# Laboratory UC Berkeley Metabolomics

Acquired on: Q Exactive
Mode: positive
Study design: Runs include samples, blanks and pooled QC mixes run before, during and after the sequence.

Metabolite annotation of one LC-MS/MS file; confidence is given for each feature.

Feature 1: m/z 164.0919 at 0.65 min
56.0499:4[C3H6N+ (loss of C3H8O4)] 59.0496:4[C3H7O+ (loss of C3H7NO3)] 73.0286:8[C3H5O2+ (loss of C3H9NO2)] 74.0602:4[C3H8NO+ (loss of C3H6O3)] 87.0441:10[C4H7O2+ (loss of C2H7NO2)] 100.0756:5[C5H10NO+ (loss of CH2O2 + H2O)] 116.0708:19[C5H10NO2+ (loss of CH4O2)] 116.9520:3 118.0864:65[C5H12NO2+ (loss of CH2O2)] 119.0899:4 124.0877:3 131.0706:6 139.9825:3 140.9826:3 141.9787:4 142.9674:3 146.0813:10[C6H12NO3+ (loss of H2O)] 164.0919:100[precursor]
Annotation: C6H14NO4+; most likely C6H13NO4 as [M+H]+. No structure assigned.
Structure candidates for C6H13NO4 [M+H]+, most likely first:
  Bicine, O=C(O)CN(CCO)CCO, p=28%
  2-[[(2S)-1,1-dihydroxypropan-2-yl]amino]propanoic acid, CC(NC(C)C(O)O)C(=O)O, p=15%
  CC(CO)NC(CO)C(=O)O, p=11%
  other, p=46%

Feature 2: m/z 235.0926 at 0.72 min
56.0499:22[C3H6N+ (loss of C5H9NO6)] 58.0656:30[C3H8N+ (loss of C5H7NO6)] 60.0811:19[C3H10N+ (loss of C5H5NO6)] 86.0964:46[C5H12N+ (loss of C3H3NO6)] 87.0440:17[C4H7O2+ (loss of C4H8N2O4)] 102.0551:100[C4H8NO2+ (loss of C4H7NO4)] 132.0658:25[C5H10NO3+ (loss of C3H5NO3)] 149.0596:16 154.9419:10 160.0603:38[C6H10NO4+ (loss of C2H5NO2)] 170.9142:9 172.9524:19 177.0549:82 188.9249:11 189.0873:15[C7H13N2O4+ (loss of CH2O2)] 193.9306:51 195.9683:7 196.9328:8 211.9406:22 213.9413:27 217.0820:14[C8H13N2O5+ (loss of H2O)] 235.0921:28[precursor]
Annotation: C8H15N2O6+; most likely C8H14N2O6 as [M+H]+. No structure assigned.
Structure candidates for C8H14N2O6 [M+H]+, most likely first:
  Ethylenediaminetriacetic acid, O=C(O)CNCCN(CC(=O)O)CC(=O)O, p=43%
  other, p=57%

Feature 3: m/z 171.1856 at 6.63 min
57.0704:33[C4H9+ (loss of C6H14N2)] 59.9907:8 72.0446:8 89.0709:15 100.1121:100[C6H14N+ (loss of C4H9N)] 101.1156:6 116.0530:6 128.1436:12[C8H18N+ (loss of C2H5N)] 171.1855:5[precursor]
Annotation: C10H23N2+; most likely C10H22N2 as [M+H]+. No structure assigned.

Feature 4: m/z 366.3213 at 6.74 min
57.0703:22[C4H9+] 69.0703:7[C5H9+] 71.0858:29[C5H11+] 81.0699:6[C6H9+] 85.1013:18[C6H13+] 89.0597:100 90.9766:8 97.1014:11[C7H13+] 99.1168:7[C7H15+] 123.0418:11 126.1263:7 133.0817:7 133.0860:34 137.0575:8 151.0965:12[C6H15O4+] 182.8026:7 193.9965:7 195.1233:40[C8H19O5+ (loss of C11H25N)] 233.1066:7 237.1100:9 349.2943:34[C19H41O5+ (loss of NH3)] 353.8833:7
Annotation: C19H44NO5+; most likely C19H40O5 as [M+NH4]+. No structure assigned.
Structure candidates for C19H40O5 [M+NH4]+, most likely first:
  2-[2-[2-(2-undecoxyethoxy)ethoxy]ethoxy]ethanol, CCCCCCCCCCCOCCOCCOCCOCCO, p=50%
  2-[2-[2-[2-(9-methyldecoxy)ethoxy]ethoxy]ethoxy]ethanol, CC(C)CCCCCCCCOCCOCCOCCOCCO, p=4%
  other, p=46%

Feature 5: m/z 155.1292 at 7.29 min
58.0656:7[C3H8N+ (loss of C4H7N3)] 69.0451:9[C3H5N2+ (loss of C4H10N2)] 70.0654:8[C4H8N+ (loss of C3H7N3)] 72.0811:18[C4H10N+ (loss of C3H5N3)] 97.0761:8[C5H9N2+ (loss of C2H6N2)] 98.0714:5[C4H8N3+ (loss of C3H7N)] 98.0964:6[C6H12N+ (loss of CH3N3)] 105.0731:6 109.0763:4[C6H9N2+ (loss of CH6N2)] 110.0714:100[C5H8N3+ (loss of C2H7N)] 111.0917:8[C6H11N2+ (loss of CH4N2)] 112.0870:13[C5H10N3+ (loss of C2H5N)] 113.1075:10[C6H13N2+ (loss of CH2N2)] 113.9638:7 114.1028:44[C5H12N3+ (loss of C2H3N)] 138.1030:7[C7H12N3+ (loss of NH3)] 155.1292:63[precursor]
Annotation: The ion is C7H15N4+.
